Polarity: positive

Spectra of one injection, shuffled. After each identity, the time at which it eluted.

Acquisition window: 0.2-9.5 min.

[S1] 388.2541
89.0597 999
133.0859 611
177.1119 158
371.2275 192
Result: [M+NH4]+ of C16H34O9: Octaethylene glycol, OCCOCCOCCOCCOCCOCCOCCOCCO, or an isomer much like it. Likely class: Organooxygen compounds. Confidence 0.93. Observed at 1.9 min.
Possible structures for C16H34O9 [M+NH4]+ (probability): Octaethylene glycol, OCCOCCOCCOCCOCCOCCOCCOCCO, p=45% | none of these, p=55%
Fragment ions: 371.2275 C16H35O9+ (loss of NH3) | 177.1119 C8H17O4+ | 133.0859 C6H13O3+ | 89.0597 C4H9O2+

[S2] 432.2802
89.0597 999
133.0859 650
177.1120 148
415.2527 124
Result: [M+NH4]+ of C18H38O10: Nonaethylene glycol, OCCOCCOCCOCCOCCOCCOCCOCCOCCO, or an isomer much like it. Confidence 0.94. Observed at 1.9 min.
Possible structures for C18H38O10 [M+NH4]+ (probability): Nonaethylene glycol, OCCOCCOCCOCCOCCOCCOCCOCCOCCO, p=44% | none of these, p=56%
Fragment ions: 415.2527 C18H39O10+ (loss of NH3) | 177.1120 C8H17O4+ | 133.0859 C6H13O3+ | 89.0597 C4H9O2+

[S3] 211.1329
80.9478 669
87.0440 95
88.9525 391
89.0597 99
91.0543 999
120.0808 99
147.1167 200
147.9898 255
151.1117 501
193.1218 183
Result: C12H19O3+; most likely C12H18O3 as [M+H]+. No structure assigned. Confidence 0.99. Observed at 2.0 min.
Fragment ions: 193.1218 C12H17O2+ (loss of H2O) | 151.1117 C10H15O+ (loss of C2H4O2) | 147.1167 C11H15+ (loss of CH2O2 + H2O) | 91.0543 C7H7+ | 87.0440 C4H7O2+

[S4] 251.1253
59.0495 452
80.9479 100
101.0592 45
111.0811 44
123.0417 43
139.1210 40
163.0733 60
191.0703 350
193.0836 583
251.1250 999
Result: Composition C12H20NaO4+; not identified further. Confidence 0.92. Observed at 2.1 min.
Fragment ions: 251.1250 C12H20NaO4+ (precursor) | 193.0836 C9H14NaO3+ (loss of C3H6O) | 163.0733 C8H12NaO2+ (loss of C4H8O2) | 123.0417 C5H8NaO2+ | 111.0811 C7H11O+ | 101.0592 C5H9O2+ | 59.0495 C3H7O+

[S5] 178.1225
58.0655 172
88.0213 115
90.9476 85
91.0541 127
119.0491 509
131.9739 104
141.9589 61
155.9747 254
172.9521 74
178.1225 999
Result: Composition C11H16NO+; not identified further. Confidence 1.00. Observed at 0.3 min.
Possible structures for C11H16NO [M]+ (probability): (2-formylphenyl)methyl-trimethylazanium, C[N+](C)(C)Cc1ccccc1C=O, p=14% | trimethyl(phenacyl)azanium, C[N+](C)(C)CC(=O)c1ccccc1, p=14% | (3-formylphenyl)methyl-trimethylazanium, C[N+](C)(C)Cc1cccc(C=O)c1, p=11% | (4-formylphenyl)methyl-trimethylazanium, C[N+](C)(C)Cc1ccc(C=O)cc1, p=7% | none of these, p=54%
Fragment ions: 178.1225 C11H16NO+ (precursor) | 119.0491 C8H7O+ (loss of C3H9N) | 91.0541 C7H7+ (loss of C4H9NO) | 58.0655 C3H8N+

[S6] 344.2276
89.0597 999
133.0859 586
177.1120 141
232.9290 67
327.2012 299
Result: heptaethylene glycol, OCCOCCOCCOCCOCCOCCOCCO; C14H30O8, [M+NH4]+. No standard was run. Likely class: Organooxygen compounds. Confidence 0.95. Observed at 1.9 min.
Possible structures for C14H30O8 [M+NH4]+ (probability): heptaethylene glycol, OCCOCCOCCOCCOCCOCCOCCO, p=95% | none of these, p=5%
Fragment ions: 327.2012 C14H31O8+ (loss of NH3) | 177.1120 C8H17O4+ from *CCOCCOCCOCCO | 133.0859 C6H13O3+ from *CCOCCOCCO | 89.0597 C4H9O2+ from *CCOCCO
